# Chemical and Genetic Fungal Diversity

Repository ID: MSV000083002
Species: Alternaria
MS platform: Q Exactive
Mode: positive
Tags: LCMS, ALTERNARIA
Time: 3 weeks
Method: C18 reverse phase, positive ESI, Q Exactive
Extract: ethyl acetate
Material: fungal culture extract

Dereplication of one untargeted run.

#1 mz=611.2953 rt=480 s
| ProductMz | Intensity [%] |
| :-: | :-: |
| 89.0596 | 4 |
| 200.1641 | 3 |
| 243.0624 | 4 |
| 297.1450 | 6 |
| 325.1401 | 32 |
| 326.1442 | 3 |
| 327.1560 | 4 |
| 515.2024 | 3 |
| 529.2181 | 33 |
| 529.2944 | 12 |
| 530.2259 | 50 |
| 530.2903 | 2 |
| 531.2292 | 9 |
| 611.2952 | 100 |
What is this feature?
Not annotated.

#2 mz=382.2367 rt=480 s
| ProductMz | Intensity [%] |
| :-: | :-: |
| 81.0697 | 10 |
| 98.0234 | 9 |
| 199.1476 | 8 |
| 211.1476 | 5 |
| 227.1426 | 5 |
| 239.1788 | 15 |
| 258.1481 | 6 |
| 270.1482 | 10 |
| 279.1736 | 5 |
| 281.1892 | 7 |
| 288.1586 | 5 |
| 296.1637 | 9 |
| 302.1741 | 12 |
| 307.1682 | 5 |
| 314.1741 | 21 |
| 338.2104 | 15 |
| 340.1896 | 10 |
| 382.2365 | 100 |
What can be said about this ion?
The ion is C24H32NO3+. Estimated probability 1.00.
Candidates for C24H33NO4 [M+H-H2O]+, with the chance of each: Altersetin, CC=CC=CC1C=CC2CC(C)CCC2C1(C)C(O)=C1C(=O)NC(C(C)O)C1=O: 0.30; not listed: 0.70
Peaks: 382.2365: C24H32NO3+ (precursor); 340.1896: C21H26NO3+ loss of C3H6; 338.2104: C22H28NO2+ loss of C2H4O; 314.1741: C19H24NO3+ loss of C5H8; 307.1682: C21H23O2+ loss of C3H9NO; 302.1741: C18H24NO3+ loss of C6H8; 296.1637: C19H22NO2+ loss of C5H10O; 288.1586: C17H22NO3+ loss of C7H10; 281.1892: C20H25O+ loss of C4H7NO2; 279.1736: C20H23O+ loss of C4H9NO2; 270.1482: C17H20NO2+ loss of C7H12O; 258.1481: C16H20NO2+ loss of C8H12O; 239.1788: C18H23+ loss of C6H9NO3; 227.1426: C16H19O+ loss of C8H13NO2; 211.1476: C16H19+ loss of C8H13NO3; 199.1476: C15H19+ loss of C9H13NO3; 98.0234: C4H4NO2+; 81.0697: C6H9+

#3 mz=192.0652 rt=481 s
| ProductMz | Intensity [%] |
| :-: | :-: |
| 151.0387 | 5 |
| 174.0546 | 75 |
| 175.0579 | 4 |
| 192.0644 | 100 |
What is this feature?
The ion is C10H10NO3+. Estimated probability 1.00.
Peaks: 192.0644: C10H10NO3+ (precursor); 174.0546: C10H8NO2+ loss of H2O; 151.0387: C8H7O3+ loss of C2H3N
